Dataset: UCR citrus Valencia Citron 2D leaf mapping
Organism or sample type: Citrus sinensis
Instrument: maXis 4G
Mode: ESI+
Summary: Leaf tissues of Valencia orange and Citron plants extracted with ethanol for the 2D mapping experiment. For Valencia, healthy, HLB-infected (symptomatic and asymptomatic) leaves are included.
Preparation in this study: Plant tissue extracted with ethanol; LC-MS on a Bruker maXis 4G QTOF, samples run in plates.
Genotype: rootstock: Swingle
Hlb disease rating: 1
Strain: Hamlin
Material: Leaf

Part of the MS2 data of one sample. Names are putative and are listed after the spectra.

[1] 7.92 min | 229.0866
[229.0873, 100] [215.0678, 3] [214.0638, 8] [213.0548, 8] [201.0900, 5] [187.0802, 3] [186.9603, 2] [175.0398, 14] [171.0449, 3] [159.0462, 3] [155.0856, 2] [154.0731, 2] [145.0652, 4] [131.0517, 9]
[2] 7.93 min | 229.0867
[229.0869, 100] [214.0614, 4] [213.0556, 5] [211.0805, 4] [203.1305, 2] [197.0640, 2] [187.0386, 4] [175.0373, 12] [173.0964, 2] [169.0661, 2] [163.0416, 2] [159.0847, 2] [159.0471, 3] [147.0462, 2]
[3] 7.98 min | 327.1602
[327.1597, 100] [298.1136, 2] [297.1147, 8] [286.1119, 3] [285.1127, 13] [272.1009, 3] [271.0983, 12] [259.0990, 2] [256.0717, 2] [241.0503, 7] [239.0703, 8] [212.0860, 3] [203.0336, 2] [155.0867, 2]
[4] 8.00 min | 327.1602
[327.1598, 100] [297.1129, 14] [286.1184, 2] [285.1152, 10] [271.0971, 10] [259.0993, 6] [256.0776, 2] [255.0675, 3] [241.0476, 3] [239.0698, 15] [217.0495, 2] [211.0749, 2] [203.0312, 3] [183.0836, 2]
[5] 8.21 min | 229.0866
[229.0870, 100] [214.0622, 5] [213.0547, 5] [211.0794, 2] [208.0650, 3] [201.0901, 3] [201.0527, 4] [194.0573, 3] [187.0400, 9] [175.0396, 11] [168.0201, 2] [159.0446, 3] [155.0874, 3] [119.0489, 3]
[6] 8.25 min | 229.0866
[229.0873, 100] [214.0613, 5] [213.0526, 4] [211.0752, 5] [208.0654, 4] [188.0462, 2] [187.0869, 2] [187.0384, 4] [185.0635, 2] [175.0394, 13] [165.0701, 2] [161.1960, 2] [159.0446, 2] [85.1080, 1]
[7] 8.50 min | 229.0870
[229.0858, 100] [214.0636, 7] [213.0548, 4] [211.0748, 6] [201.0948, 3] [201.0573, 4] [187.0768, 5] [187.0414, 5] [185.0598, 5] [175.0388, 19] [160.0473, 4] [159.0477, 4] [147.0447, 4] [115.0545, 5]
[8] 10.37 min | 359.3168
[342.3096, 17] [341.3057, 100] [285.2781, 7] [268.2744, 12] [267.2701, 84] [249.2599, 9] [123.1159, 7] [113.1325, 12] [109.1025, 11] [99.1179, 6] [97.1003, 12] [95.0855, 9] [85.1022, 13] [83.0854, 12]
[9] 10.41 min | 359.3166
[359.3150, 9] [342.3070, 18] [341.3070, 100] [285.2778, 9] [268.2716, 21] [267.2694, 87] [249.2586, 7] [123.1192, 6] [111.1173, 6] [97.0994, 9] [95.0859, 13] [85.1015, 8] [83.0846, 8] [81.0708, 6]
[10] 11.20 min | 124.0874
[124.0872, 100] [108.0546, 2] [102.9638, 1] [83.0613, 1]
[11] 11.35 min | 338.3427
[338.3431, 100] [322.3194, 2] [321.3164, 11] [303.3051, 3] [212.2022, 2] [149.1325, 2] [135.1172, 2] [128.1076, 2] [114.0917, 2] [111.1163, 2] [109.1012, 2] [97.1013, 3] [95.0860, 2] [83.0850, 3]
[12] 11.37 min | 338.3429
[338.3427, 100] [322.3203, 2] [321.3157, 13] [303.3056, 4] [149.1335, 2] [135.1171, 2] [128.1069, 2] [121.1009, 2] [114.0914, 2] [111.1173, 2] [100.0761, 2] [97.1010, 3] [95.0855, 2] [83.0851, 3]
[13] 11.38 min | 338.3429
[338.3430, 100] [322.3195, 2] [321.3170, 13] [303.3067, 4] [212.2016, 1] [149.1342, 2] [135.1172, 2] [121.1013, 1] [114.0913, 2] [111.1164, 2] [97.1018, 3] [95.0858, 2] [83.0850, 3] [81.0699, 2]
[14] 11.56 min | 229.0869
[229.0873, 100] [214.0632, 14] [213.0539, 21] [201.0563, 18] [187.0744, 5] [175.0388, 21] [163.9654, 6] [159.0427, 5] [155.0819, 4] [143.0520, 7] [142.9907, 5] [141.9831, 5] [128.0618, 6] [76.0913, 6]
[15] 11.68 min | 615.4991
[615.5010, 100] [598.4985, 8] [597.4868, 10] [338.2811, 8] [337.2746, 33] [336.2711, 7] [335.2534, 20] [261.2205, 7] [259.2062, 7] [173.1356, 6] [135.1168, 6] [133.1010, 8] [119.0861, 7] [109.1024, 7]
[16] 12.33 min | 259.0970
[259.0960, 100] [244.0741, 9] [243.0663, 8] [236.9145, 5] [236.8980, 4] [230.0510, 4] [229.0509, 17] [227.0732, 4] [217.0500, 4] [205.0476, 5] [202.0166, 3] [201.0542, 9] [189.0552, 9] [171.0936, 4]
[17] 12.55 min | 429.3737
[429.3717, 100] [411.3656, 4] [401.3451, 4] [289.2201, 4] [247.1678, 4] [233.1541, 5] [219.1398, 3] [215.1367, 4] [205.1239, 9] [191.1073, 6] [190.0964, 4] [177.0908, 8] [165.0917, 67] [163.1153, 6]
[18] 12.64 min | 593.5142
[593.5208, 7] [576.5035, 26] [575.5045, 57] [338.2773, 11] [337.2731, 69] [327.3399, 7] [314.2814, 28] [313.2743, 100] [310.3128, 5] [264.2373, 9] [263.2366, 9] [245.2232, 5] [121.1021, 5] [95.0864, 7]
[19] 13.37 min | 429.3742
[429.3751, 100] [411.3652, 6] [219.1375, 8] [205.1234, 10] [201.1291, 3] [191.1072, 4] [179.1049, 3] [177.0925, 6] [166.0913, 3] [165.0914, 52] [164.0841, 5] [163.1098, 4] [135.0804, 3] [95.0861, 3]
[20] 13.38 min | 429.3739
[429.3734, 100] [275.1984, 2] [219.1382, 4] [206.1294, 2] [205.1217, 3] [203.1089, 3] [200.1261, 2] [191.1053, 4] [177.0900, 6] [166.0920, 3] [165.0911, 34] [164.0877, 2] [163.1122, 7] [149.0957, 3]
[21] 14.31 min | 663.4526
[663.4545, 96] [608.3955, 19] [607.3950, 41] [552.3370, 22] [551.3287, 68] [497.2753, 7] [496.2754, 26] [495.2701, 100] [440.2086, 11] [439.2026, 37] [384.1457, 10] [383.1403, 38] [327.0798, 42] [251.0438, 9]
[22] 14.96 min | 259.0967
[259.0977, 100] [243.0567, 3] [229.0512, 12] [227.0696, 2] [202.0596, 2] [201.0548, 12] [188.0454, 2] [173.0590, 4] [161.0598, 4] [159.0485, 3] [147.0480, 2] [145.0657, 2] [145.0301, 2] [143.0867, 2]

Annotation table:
1 (229.0866): Assigned ions: 213.0548 C13H9O3+, 201.0900 C13H13O2+, 175.0398 C10H7O3+, 145.0652 C10H9O+. Composition C14H13O3+; not identified further. Estimated probability 0.99.
Structure candidates, most likely first: Marmesin, CC(C)(O)C1Cc2cc3ccc(=O)oc3cc2O1 as [M+H-H2O]+ (0.30); 2-prop-1-en-2-yl-2,3-dihydrofuro[2,3-g]chromen-6-one, C=C(C)C1Cc2cc3oc(=O)ccc3cc2O1 as [M+H]+ (0.10); Xanthyletin, CC1(C)C=Cc2cc3ccc(=O)oc3cc2O1 as [M+H]+ (0.04); not listed (0.56)
2 (229.0867): Composition C14H13O3+; not identified further.
Structure candidates, most likely first: Seselin, CC1(C)C=Cc2c(ccc3ccc(=O)oc23)O1 as [M+H]+ (0.24); Marmesin, CC(C)(O)C1Cc2cc3ccc(=O)oc3cc2O1 as [M+H-H2O]+ (0.18); 2,2-dimethylpyrano[3,2-h]chromen-9-one, CC1(C)C=Cc2ccc3ccc(=O)oc3c2O1 as [M+H]+ (0.06); 2-prop-1-en-2-yl-2,3-dihydrofuro[2,3-g]chromen-6-one, C=C(C)C1Cc2cc3oc(=O)ccc3cc2O1 as [M+H]+ (0.05); not listed (0.47)
3 (327.1602): Fragment formulas: 285.1127 C17H17O4+, 271.0983 C16H15O4+, 241.0503 C14H9O4+, 239.0703 C15H11O3+, 203.0336 C11H7O4+, 155.0867 C12H11+. Ion C20H23O4+, likely [M+H]+ of C20H22O4; structure open. Estimated probability 0.95.
Structure candidates for C20H22O4 [M+H]+, most likely first: Dentatin, C=CC(C)(C)c1c2c(c(OC)c3ccc(=O)oc13)C=CC(C)(C)O2 (0.17); C=CC(C)(C)c1c(OC)c2c(c3ccc(=O)oc13)OC(C)(C)C=C2 (0.17); not listed (0.66)
4 (327.1602): Ion C20H23O4+, likely [M+H]+ of C20H22O4; structure open.
Structure candidates for C20H22O4 [M+H]+, most likely first: Dentatin, C=CC(C)(C)c1c2c(c(OC)c3ccc(=O)oc13)C=CC(C)(C)O2 (0.17); C=CC(C)(C)c1c(OC)c2c(c3ccc(=O)oc13)OC(C)(C)C=C2 (0.17); not listed (0.66)
5 (229.0866): Composition C14H13O3+; not identified further. Estimated probability 1.00.
6 (229.0866): Composition C14H13O3+; not identified further.
Structure candidates, most likely first: Seselin, CC1(C)C=Cc2c(ccc3ccc(=O)oc23)O1 as [M+H]+ (0.41); Marmesin, CC(C)(O)C1Cc2cc3ccc(=O)oc3cc2O1 as [M+H-H2O]+ (0.06); not listed (0.53)
7 (229.0870): Fragments: 213.0548 C13H9O3+, 211.0748 C14H11O2+, 187.0768 C12H11O2+, 185.0598 C12H9O2+, 175.0388 C10H7O3+, 115.0545 C9H7+. Composition C14H13O3+; not identified further. Estimated probability 0.91.
Structure candidates, most likely first: Marmesin, CC(C)(O)C1Cc2cc3ccc(=O)oc3cc2O1 as [M+H-H2O]+ (0.07); Seselin, CC1(C)C=Cc2c(ccc3ccc(=O)oc23)O1 as [M+H]+ (0.06); not listed (0.87)
8 (359.3168): Composition C21H43O4+; not identified further. Likely class: Glycerolipids. Estimated probability 1.00.
9 (359.3166): Peaks explained: 341.3070 C21H41O3+, 285.2778 C18H37O2+, 267.2694 C18H35O+, 95.0859 C7H11+, 85.1015 C6H13+, 83.0846 C6H11+. Composition C21H43O4+; not identified further. Estimated probability 1.00.
10 (124.0874): Composition C6H10N3+; not identified further. Estimated probability 0.95.
11 (338.3427): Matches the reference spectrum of FA 22:1 amide: C22H43NO, ion [M+H]+. The chain is known only by its carbons and double bonds.
12 (338.3429): Assigned ions: 321.3157 C22H41O+, 303.3056 C22H39+. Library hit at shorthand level: FA 22:1 amide | C22H43NO | [M+H]+.
13 (338.3429): [M+H]+ of FA 22:1 amide, C22H43NO; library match, given at the level the spectrum supports. The chain is known only by its carbons and double bonds.
14 (229.0869): Composition C14H13O3+; not identified further. Estimated probability 0.94.
Structure candidates, most likely first: Marmesin, CC(C)(O)C1Cc2cc3ccc(=O)oc3cc2O1 as [M+H-H2O]+ (0.30); O=c1oc2ccccc2c2c1C1CCC(C1)O2 as [M+H]+ (0.04); 2-prop-1-en-2-yl-2,3-dihydrofuro[2,3-g]chromen-6-one, C=C(C)C1Cc2cc3oc(=O)ccc3cc2O1 as [M+H]+ (0.03); not listed (0.63)
15 (615.4991): Ion C39H67O5+, likely [M+H]+ of C39H66O5; structure open.
16 (259.0970): Composition C15H15O4+; not identified further. Estimated probability 0.98.
Structure candidates for C15H14O4 [M+H]+, most likely first: 5-Methoxyseselin, COc1cc2c(c3oc(=O)ccc13)C=CC(C)(C)O2 (0.10); 4-methoxy-8,8-dimethylpyrano[2,3-f]chromen-2-one, COc1cc(=O)oc2c3c(ccc12)OC(C)(C)C=C3 (0.05); Alloxanthoxyletin, COc1cc2oc(=O)ccc2c2c1C=CC(C)(C)O2 (0.05); not listed (0.80)
17 (429.3737): Composition C29H49O2+; not identified further. Likely class: Prenol lipids.
Structure candidates, most likely first: Cc1c(C)c2c(c(C)c1O)C=CC(C)(CCCC(C)CCCC(C)CCCC(C)C)O2 as [M+H]+ (0.12); Tocopherylquinone, CC1=C(C)C(=O)C(CCC(C)(O)CCCC(C)CCCC(C)CCCC(C)C)=C(C)C1=O as [M+H-H2O]+ (0.09); Cc1c(C)c2c(c(C)c1O)CCC(C)(CCCC(C)CCCC(C)CCCC(C)(C)O)O2 as [M+H-H2O]+ (0.04); 13-hydroxy-alpha-tocopherol, Cc1c(C)c2c(c(C)c1O)CCC(C)(CCCC(C)CCCC(C)CCCC(C)CO)O2 as [M+H-H2O]+ (0.03); not listed (0.72)
18 (593.5142): Assigned ions: 575.5045 C37H67O4+, 337.2731 C21H37O3+, 313.2743 C19H37O3+. Ion C37H69O5+, likely [M+H]+ of C37H68O5; structure open. Likely class: Glycerolipids. Estimated probability 0.96.
19 (429.3742): Best ion formula, uncertain: C29H49O2+.
20 (429.3739): Composition C29H49O2+; not identified further. Estimated probability 0.98.
Structure candidates for C29H48O2 [M+H]+, most likely first: Cc1c(C)c2c(c(C)c1O)CCC(C)(C=CCC(C)CCCC(C)CCCC(C)C)O2 (0.26); not listed (0.74)
21 (663.4526): Neutral formula C42H63O4P ([M+H]+); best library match Tris(2,4-di-tert-butylphenyl)phosphate, SMILES CC(C)(C)c1ccc(OP(=O)(Oc2ccc(C(C)(C)C)cc2C(C)(C)C)Oc2ccc(C(C)(C)C)cc2C(C)(C)C)c(C(C)(C)C)c1.
22 (259.0967): Peaks explained: 229.0512 C13H9O4+, 201.0548 C12H9O3+, 173.0590 C11H9O2+. Composition C15H15O4+; not identified further. Estimated probability 0.99.
Structure candidates for C15H14O4 [M+H]+, most likely first: 5-Methoxyseselin, COc1cc2c(c3oc(=O)ccc13)C=CC(C)(C)O2 (0.10); 4-methoxy-8,8-dimethylpyrano[2,3-f]chromen-2-one, COc1cc(=O)oc2c3c(ccc12)OC(C)(C)C=C3 (0.07); not listed (0.83)
